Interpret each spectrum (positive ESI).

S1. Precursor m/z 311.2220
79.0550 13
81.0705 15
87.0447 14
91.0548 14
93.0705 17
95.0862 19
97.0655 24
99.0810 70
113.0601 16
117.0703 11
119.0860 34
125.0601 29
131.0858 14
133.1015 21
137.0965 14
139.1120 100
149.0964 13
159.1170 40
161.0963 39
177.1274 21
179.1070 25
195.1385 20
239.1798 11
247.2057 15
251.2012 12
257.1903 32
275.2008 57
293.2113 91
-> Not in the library, but it fragments like FA 18:2;O offset by +13.9793 = +O -H2. That gives C18H30O4 ([M+H]+). The formula is firmer than the structure. RT 5.4 min.
Fragment ions: 293.2113 C18H29O3+ (H2O lost) | 275.2008 C18H27O2+ (2 H2O lost) | 257.1903 C18H25O+ (3 H2O lost) | 195.1385 C12H19O2+ | 179.1070 C11H15O2+ | 177.1274 C12H17O+ | 161.0963 C11H13O+ | 159.1170 C12H15+ | 149.0964 C10H13O+ | 139.1120 C9H15O+ | 137.0965 C9H13O+ | 133.1015 C10H13+ | 131.0858 C10H11+ | 125.0601 C7H9O2+ | 119.0860 C9H11+ | 113.0601 C6H9O2+ | 99.0810 C6H11O+ | 97.0655 C6H9O+ | 95.0862 C7H11+ | 93.0705 C7H9+ | 81.0705 C6H9+ | 79.0550 C6H7+

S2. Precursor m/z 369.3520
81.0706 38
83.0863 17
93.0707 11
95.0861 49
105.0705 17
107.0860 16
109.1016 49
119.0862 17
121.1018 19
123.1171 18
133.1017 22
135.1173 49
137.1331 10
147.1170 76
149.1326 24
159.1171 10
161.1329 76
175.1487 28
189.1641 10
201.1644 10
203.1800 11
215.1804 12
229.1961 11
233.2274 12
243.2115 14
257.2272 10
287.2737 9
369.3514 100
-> The ion is C27H45+. Likely class: Steroids and steroid derivatives. Estimated probability 1.00. RT 13.0 min.
Fragment ions: 369.3514 C27H45+ precursor | 287.2737 C21H35+ (C6H10 lost) | 257.2272 C19H29+ | 243.2115 C18H27+ | 233.2274 C17H29+ | 229.1961 C17H25+ | 215.1804 C16H23+ | 203.1800 C15H23+ | 201.1644 C15H21+ | 189.1641 C14H21+ | 175.1487 C13H19+ | 161.1329 C12H17+ | 159.1171 C12H15+ | 149.1326 C11H17+ | 147.1170 C11H15+ | 137.1331 C10H17+ | 135.1173 C10H15+ | 133.1017 C10H13+ | 123.1171 C9H15+ | 121.1018 C9H13+ | 119.0862 C9H11+ | 109.1016 C8H13+ | 107.0860 C8H11+ | 105.0705 C8H9+ | 95.0861 C7H11+ | 93.0707 C7H9+ | 83.0863 C6H11+ | 81.0706 C6H9+

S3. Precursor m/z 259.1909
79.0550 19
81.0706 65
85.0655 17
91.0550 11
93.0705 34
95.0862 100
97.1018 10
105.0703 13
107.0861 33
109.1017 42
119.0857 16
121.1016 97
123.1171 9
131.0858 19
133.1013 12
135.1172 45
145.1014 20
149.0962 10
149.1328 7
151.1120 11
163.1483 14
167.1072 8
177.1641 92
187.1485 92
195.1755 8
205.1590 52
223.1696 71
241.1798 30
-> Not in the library, but it fragments like 8-hydroxy-8-(3-octyloxiran-2-yl)octanoic acid (CCCCCCCCC1OC1C(O)CCCCCCC(=O)O) offset by -56.0626 = -C4H8. Likely C14H26O4, observed as [M+H]+. Likely change: C4H8 fewer (shorter chain). The link is tentative. RT 4.2 min.
Fragment ions: 223.1696 C14H23O2+ (2 H2O lost) | 205.1590 C14H21O+ (3 H2O lost) | 195.1755 C13H23O+ (CH2O2 + H2O lost) | 187.1485 C14H19+ (H8O4 lost) | 177.1641 C13H21+ (CH6O4 lost) | 149.1328 C11H17+ | 135.1172 C10H15+ | 131.0858 C10H11+ | 123.1171 C9H15+ | 121.1016 C9H13+ | 119.0857 C9H11+ | 109.1017 C8H13+ | 107.0861 C8H11+ | 105.0703 C8H9+ | 97.1018 C7H13+ | 95.0862 C7H11+ | 93.0705 C7H9+ | 91.0550 C7H7+ | 85.0655 C5H9O+ | 81.0706 C6H9+ | 79.0550 C6H7+

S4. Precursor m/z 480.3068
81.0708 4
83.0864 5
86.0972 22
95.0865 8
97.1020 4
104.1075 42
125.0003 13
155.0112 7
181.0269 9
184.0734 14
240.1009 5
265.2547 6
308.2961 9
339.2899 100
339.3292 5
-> The ion is C23H47NO7P+. Estimated probability 1.00. RT 6.0 min.
Fragment ions: 339.2899 C21H39O3+ | 308.2961 C20H38NO+ | 265.2547 C18H33O+ | 240.1009 C8H19NO5P+ | 184.0734 C5H15NO4P+ | 181.0269 C5H10O5P+ | 155.0112 C3H8O5P+ | 125.0003 C2H6O4P+ | 104.1075 C5H14NO+ | 97.1020 C7H13+ | 95.0865 C7H11+ | 86.0972 C5H12N+ | 83.0864 C6H11+ | 81.0708 C6H9+

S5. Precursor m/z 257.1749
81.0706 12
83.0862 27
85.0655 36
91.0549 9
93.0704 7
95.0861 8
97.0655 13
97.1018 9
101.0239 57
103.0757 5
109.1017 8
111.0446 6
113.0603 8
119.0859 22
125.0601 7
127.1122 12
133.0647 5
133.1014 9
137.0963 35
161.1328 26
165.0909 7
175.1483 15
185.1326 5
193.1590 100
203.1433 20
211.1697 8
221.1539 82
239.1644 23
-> The ion is C14H25O4+. Estimated probability 1.00. RT 4.7 min.
Fragment ions: 239.1644 C14H23O3+ (H2O lost) | 221.1539 C14H21O2+ (2 H2O lost) | 211.1697 C13H23O2+ (CH2O2 lost) | 203.1433 C14H19O+ (3 H2O lost) | 193.1590 C13H21O+ (CH2O2 + H2O lost) | 185.1326 C14H17+ (H8O4 lost) | 175.1483 C13H19+ (CH6O4 lost) | 161.1328 C12H17+ (C2H8O4 lost) | 137.0963 C9H13O+ | 133.1014 C10H13+ | 133.0647 C9H9O+ | 127.1122 C8H15O+ | 125.0601 C7H9O2+ | 119.0859 C9H11+ | 113.0603 C6H9O2+ | 111.0446 C6H7O2+ | 109.1017 C8H13+ | 103.0757 C5H11O2+ | 101.0239 C4H5O3+ | 97.1018 C7H13+ | 97.0655 C6H9O+ | 95.0861 C7H11+ | 93.0704 C7H9+ | 91.0549 C7H7+ | 85.0655 C5H9O+ | 83.0862 C6H11+ | 81.0706 C6H9+

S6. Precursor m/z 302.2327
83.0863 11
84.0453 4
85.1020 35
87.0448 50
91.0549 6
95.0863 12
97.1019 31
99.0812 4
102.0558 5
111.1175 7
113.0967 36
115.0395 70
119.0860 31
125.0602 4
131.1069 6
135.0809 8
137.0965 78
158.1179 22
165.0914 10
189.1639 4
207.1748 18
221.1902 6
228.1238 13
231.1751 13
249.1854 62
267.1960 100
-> The ion is C16H32NO4+. Estimated probability 0.97. RT 5.2 min.
Fragment ions: 267.1960 C16H27O3+ (H2O + NH3 lost) | 249.1854 C16H25O2+ (2 H2O + NH3 lost) | 231.1751 C16H23O+ (H9NO3 lost) | 221.1902 C15H25O+ (CH7NO3 lost) | 207.1748 C14H23O+ (C2H9NO3 lost) | 189.1639 C14H21+ | 165.0914 C10H13O2+ | 158.1179 C8H16NO2+ | 137.0965 C9H13O+ | 135.0809 C9H11O+ | 131.1069 C7H15O2+ | 125.0602 C7H9O2+ | 119.0860 C9H11+ | 115.0395 C5H7O3+ | 113.0967 C7H13O+ | 111.1175 C8H15+ | 99.0812 C6H11O+ | 97.1019 C7H13+ | 95.0863 C7H11+ | 91.0549 C7H7+ | 87.0448 C4H7O2+ | 85.1020 C6H13+ | 83.0863 C6H11+

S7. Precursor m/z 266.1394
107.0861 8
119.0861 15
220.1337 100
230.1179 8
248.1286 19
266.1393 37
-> The ion is C14H20NO4+. Estimated probability 1.00. RT 4.4 min.
Fragment ions: 266.1393 C14H20NO4+ precursor | 248.1286 C14H18NO3+ (H2O lost) | 230.1179 C14H16NO2+ (2 H2O lost) | 220.1337 C13H18NO2+ (CH2O2 lost) | 119.0861 C9H11+ | 107.0861 C8H11+

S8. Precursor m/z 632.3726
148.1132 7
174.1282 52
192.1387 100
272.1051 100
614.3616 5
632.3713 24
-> Best formula C35H54NO7P as [M+H]+; not identified further. RT 6.2 min.
Fragment ions: 632.3713 C35H55NO7P+ precursor | 614.3616 C35H53NO6P+ (H2O lost) | 272.1051 C12H19NO4P+ | 192.1387 C12H18NO+ | 174.1282 C12H16N+ | 148.1132 C10H14N+

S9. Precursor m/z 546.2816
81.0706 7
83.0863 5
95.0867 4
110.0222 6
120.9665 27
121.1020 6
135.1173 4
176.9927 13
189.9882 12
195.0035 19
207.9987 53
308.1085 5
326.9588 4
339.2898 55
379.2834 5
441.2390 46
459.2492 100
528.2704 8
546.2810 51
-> Lipid LPS 18:1 (C24H46NO9P, [M+Na]+); chains and positions are not fixed. Estimated probability 0.97. RT 8.2 min.
Fragment ions: 546.2810 C24H46NNaO9P+ precursor | 528.2704 C24H44NNaO8P+ (H2O lost) | 459.2492 C21H41NaO7P+ (C3H5NO2 lost) | 441.2390 C21H39NaO6P+ | 379.2834 C21H40NaO4+ | 207.9987 C3H8NNaO6P+ | 195.0035 C3H9NaO6P+ | 189.9882 C3H6NNaO5P+ | 176.9927 C3H7NaO5P+ | 135.1173 C10H15+ | 121.1020 C9H13+ | 110.0222 C3H5NNaO2+ | 95.0867 C7H11+ | 83.0863 C6H11+ | 81.0706 C6H9+

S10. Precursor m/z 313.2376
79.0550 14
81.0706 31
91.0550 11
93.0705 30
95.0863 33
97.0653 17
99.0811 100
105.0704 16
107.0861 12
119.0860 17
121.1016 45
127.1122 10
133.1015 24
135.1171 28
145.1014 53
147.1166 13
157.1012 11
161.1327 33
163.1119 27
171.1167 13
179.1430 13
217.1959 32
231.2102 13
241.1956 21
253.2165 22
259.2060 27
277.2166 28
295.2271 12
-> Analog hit: FA 18:2;O3 | [M+H-H2O]+ | delta +2.0157 | +H2. Ion formula C18H33O4+. The scaffold is a hypothesis. RT 5.5 min.
Fragment ions: 295.2271 C18H31O3+ (H2O lost) | 277.2166 C18H29O2+ (2 H2O lost) | 259.2060 C18H27O+ (3 H2O lost) | 241.1956 C18H25+ (H8O4 lost) | 179.1430 C12H19O+ | 171.1167 C13H15+ | 163.1119 C11H15O+ | 161.1327 C12H17+ | 147.1166 C11H15+ | 145.1014 C11H13+ | 135.1171 C10H15+ | 133.1015 C10H13+ | 127.1122 C8H15O+ | 121.1016 C9H13+ | 119.0860 C9H11+ | 107.0861 C8H11+ | 105.0704 C8H9+ | 99.0811 C6H11O+ | 97.0653 C6H9O+ | 95.0863 C7H11+ | 93.0705 C7H9+ | 91.0550 C7H7+ | 81.0706 C6H9+ | 79.0550 C6H7+

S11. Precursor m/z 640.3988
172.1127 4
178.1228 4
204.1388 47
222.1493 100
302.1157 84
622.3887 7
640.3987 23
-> Formula C34H58NO8P ([M+H]+), rings plus double bonds: 7. No structure assigned. RT 6.9 min.
Fragment ions: 640.3987 C34H59NO8P+ precursor | 622.3887 C34H57NO7P+ (H2O lost) | 302.1157 C13H21NO5P+ | 222.1493 C13H20NO2+ | 204.1388 C13H18NO+ | 178.1228 C11H16NO+ | 172.1127 C12H14N+

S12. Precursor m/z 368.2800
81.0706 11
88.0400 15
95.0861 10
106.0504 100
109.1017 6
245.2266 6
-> The ion is C21H38NO4+. Likely class: Carboxylic acids and derivatives. Estimated probability 1.00. RT 5.4 min.
Fragment ions: 245.2266 C18H29+ | 109.1017 C8H13+ | 106.0504 C3H8NO3+ | 95.0861 C7H11+ | 88.0400 C3H6NO2+ | 81.0706 C6H9+

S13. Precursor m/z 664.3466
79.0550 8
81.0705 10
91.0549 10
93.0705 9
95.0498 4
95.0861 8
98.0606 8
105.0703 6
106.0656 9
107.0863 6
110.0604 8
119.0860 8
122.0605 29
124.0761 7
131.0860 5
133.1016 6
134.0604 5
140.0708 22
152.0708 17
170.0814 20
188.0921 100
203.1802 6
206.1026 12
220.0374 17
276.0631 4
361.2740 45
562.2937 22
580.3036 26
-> Ion C31H55NO12P+, likely [M+H]+ of C31H54NO12P; structure open. Estimated probability 0.92. RT 5.3 min.
Fragment ions: 562.2937 C30H45NO7P+ | 361.2740 C23H37O3+ | 220.0374 C7H11NO5P+ | 206.1026 C8H16NO5+ | 203.1802 C15H23+ | 188.0921 C8H14NO4+ | 170.0814 C8H12NO3+ | 152.0708 C8H10NO2+ | 140.0708 C7H10NO2+ | 134.0604 C8H8NO+ | 133.1016 C10H13+ | 131.0860 C10H11+ | 124.0761 C7H10NO+ | 122.0605 C7H8NO+ | 119.0860 C9H11+ | 110.0604 C6H8NO+ | 107.0863 C8H11+ | 106.0656 C7H8N+ | 105.0703 C8H9+ | 98.0606 C5H8NO+ | 95.0861 C7H11+ | 95.0498 C6H7O+ | 93.0705 C7H9+ | 91.0549 C7H7+ | 81.0705 C6H9+ | 79.0550 C6H7+
Possible structures for C31H54NO12P [M+H]+ (probability): CCCCCC=CCC=CCC=CCC=CCCCC(=O)OC(CO)COP(=O)(O)OCCNCC1(O)OCC(O)C(O)C1O (in silico), p=14% | CCCCCC=CCC=CCC=CCC=CCCCC(=O)OCC(O)COP(=O)(O)OCCNCC1(O)OCC(O)C(O)C1O (in silico), p=8% | not listed, p=78%

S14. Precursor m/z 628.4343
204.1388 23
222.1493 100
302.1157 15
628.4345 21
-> Unknown. RT 8.1 min.

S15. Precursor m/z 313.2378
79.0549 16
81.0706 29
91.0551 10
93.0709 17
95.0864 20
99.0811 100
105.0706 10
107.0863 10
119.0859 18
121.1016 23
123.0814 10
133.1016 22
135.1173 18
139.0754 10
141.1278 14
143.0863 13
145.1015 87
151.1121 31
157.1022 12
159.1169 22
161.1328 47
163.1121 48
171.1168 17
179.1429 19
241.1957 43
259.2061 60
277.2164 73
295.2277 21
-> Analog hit: FA 18:2;O3 | [M+H-H2O]+ | delta +2.0157 | +H2. That gives C18H33O4+. The link is tentative. RT 5.1 min.
Fragment ions: 295.2277 C18H31O3+ (H2O lost) | 277.2164 C18H29O2+ (2 H2O lost) | 259.2061 C18H27O+ (3 H2O lost) | 241.1957 C18H25+ (H8O4 lost) | 179.1429 C12H19O+ | 171.1168 C13H15+ | 163.1121 C11H15O+ | 161.1328 C12H17+ | 159.1169 C12H15+ | 151.1121 C10H15O+ | 145.1015 C11H13+ | 135.1173 C10H15+ | 133.1016 C10H13+ | 123.0814 C8H11O+ | 121.1016 C9H13+ | 119.0859 C9H11+ | 107.0863 C8H11+ | 105.0706 C8H9+ | 99.0811 C6H11O+ | 95.0864 C7H11+ | 93.0709 C7H9+ | 91.0551 C7H7+ | 81.0706 C6H9+ | 79.0549 C6H7+

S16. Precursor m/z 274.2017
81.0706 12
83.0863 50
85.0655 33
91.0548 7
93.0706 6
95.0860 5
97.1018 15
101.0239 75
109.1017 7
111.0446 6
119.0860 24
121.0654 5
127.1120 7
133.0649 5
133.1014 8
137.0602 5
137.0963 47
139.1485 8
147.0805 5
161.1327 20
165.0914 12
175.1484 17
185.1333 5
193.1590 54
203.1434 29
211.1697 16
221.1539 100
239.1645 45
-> Ion C14H28NO4+, likely [M+NH4]+ of C14H24O4; structure open. Estimated probability 0.89. RT 4.7 min.
Fragment ions: 239.1645 C14H23O3+ (H2O + NH3 lost) | 221.1539 C14H21O2+ (2 H2O + NH3 lost) | 211.1697 C13H23O2+ (CH5NO2 lost) | 203.1434 C14H19O+ (H9NO3 lost) | 193.1590 C13H21O+ (CH7NO3 lost) | 185.1333 C14H17+ (H11NO4 lost) | 175.1484 C13H19+ (CH9NO4 lost) | 161.1327 C12H17+ | 147.0805 C10H11O+ | 139.1485 C10H19+ | 137.0963 C9H13O+ | 137.0602 C8H9O2+ | 133.1014 C10H13+ | 133.0649 C9H9O+ | 127.1120 C8H15O+ | 121.0654 C8H9O+ | 119.0860 C9H11+ | 111.0446 C6H7O2+ | 109.1017 C8H13+ | 101.0239 C4H5O3+ | 97.1018 C7H13+ | 95.0860 C7H11+ | 93.0706 C7H9+ | 91.0548 C7H7+ | 85.0655 C5H9O+ | 83.0863 C6H11+ | 81.0706 C6H9+
Possible structures for C14H24O4 [M+NH4]+ (probability): 4-dec-9-enoxy-4-oxobutanoic acid, C=CCCCCCCCCOC(=O)CCC(=O)O, p=14% | not listed, p=86%

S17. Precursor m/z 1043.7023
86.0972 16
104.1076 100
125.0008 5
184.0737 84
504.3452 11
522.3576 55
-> The ion is C52H105N2O14P2+. Estimated probability 0.99. RT 6.0 min.
Fragment ions: 504.3452 C26H51NO6P+ | 184.0737 C5H15NO4P+ | 125.0008 C2H6O4P+ | 104.1076 C5H14NO+ | 86.0972 C5H12N+

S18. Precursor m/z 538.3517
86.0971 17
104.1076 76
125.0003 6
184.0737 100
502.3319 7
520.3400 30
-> Lipid LPC 18:1;O (C26H52NO8P, [M+H]+); chains and positions are not fixed. Estimated probability 0.91. RT 4.8 min.
Fragment ions: 520.3400 C26H51NO7P+ (H2O lost) | 502.3319 C26H49NO6P+ (2 H2O lost) | 184.0737 C5H15NO4P+ | 125.0003 C2H6O4P+ | 104.1076 C5H14NO+ | 86.0971 C5H12N+

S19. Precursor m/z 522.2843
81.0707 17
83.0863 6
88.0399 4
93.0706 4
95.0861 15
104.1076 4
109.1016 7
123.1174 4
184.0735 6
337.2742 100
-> The ion is C24H45NO9P+. Likely class: Glycerophospholipids. Estimated probability 0.99. RT 6.7 min.
Fragment ions: 337.2742 C21H37O3+ | 184.0735 C5H15NO4P+ | 123.1174 C9H15+ | 109.1016 C8H13+ | 104.1076 C5H14NO+ | 95.0861 C7H11+ | 93.0706 C7H9+ | 88.0399 C3H6NO2+ | 83.0863 C6H11+ | 81.0707 C6H9+

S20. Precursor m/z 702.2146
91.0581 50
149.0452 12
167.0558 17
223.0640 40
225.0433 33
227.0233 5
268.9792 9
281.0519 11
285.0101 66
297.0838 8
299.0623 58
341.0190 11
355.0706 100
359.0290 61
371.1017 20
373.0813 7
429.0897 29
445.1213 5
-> No confident match or formula. RT 10.8 min.

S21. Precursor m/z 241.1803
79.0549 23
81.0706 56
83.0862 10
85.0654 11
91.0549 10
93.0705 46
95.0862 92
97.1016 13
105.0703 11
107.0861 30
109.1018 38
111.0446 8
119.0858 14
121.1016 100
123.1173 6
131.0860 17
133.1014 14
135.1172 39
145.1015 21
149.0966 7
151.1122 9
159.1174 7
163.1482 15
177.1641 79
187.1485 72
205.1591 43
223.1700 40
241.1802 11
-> The ion is C14H25O3+. Estimated probability 0.99. RT 4.2 min.
Fragment ions: 241.1802 C14H25O3+ precursor | 223.1700 C14H23O2+ (H2O lost) | 205.1591 C14H21O+ (2 H2O lost) | 187.1485 C14H19+ (3 H2O lost) | 177.1641 C13H21+ (CH2O2 + H2O lost) | 163.1482 C12H19+ (C2H6O3 lost) | 159.1174 C12H15+ (C2H10O3 lost) | 151.1122 C10H15O+ (C4H10O2 lost) | 145.1015 C11H13+ (C3H12O3 lost) | 135.1172 C10H15+ | 131.0860 C10H11+ | 123.1173 C9H15+ | 121.1016 C9H13+ | 119.0858 C9H11+ | 111.0446 C6H7O2+ | 109.1018 C8H13+ | 107.0861 C8H11+ | 105.0703 C8H9+ | 97.1016 C7H13+ | 95.0862 C7H11+ | 93.0705 C7H9+ | 91.0549 C7H7+ | 85.0654 C5H9O+ | 83.0862 C6H11+ | 81.0706 C6H9+ | 79.0549 C6H7+

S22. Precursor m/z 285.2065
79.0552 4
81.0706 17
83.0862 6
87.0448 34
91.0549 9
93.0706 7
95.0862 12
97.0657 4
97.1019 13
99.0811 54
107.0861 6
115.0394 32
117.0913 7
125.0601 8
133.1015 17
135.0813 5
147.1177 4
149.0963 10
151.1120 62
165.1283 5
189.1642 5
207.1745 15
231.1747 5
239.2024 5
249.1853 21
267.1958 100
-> Ion C16H29O4+, likely [M+H]+ of C16H28O4; structure open. Estimated probability 0.73. RT 5.1 min.
Fragment ions: 267.1958 C16H27O3+ (H2O lost) | 249.1853 C16H25O2+ (2 H2O lost) | 239.2024 C15H27O2+ (CH2O2 lost) | 231.1747 C16H23O+ (3 H2O lost) | 207.1745 C14H23O+ (C2H6O3 lost) | 189.1642 C14H21+ (C2H8O4 lost) | 165.1283 C11H17O+ | 151.1120 C10H15O+ | 149.0963 C10H13O+ | 147.1177 C11H15+ | 135.0813 C9H11O+ | 133.1015 C10H13+ | 125.0601 C7H9O2+ | 117.0913 C6H13O2+ | 115.0394 C5H7O3+ | 107.0861 C8H11+ | 99.0811 C6H11O+ | 97.1019 C7H13+ | 97.0657 C6H9O+ | 95.0862 C7H11+ | 93.0706 C7H9+ | 91.0549 C7H7+ | 87.0448 C4H7O2+ | 83.0862 C6H11+ | 81.0706 C6H9+ | 79.0552 C6H7+

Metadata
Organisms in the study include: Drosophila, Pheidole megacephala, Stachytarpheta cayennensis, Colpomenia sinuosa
MS platform: Q Exactive
Material: insect
Extract: methanol-water (4:1)
Method: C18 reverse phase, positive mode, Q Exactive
Latitude and longitude as deposited: 21.64 N, 158.06 W
Project: Waimea Supertransect Metabolomics samples
Repository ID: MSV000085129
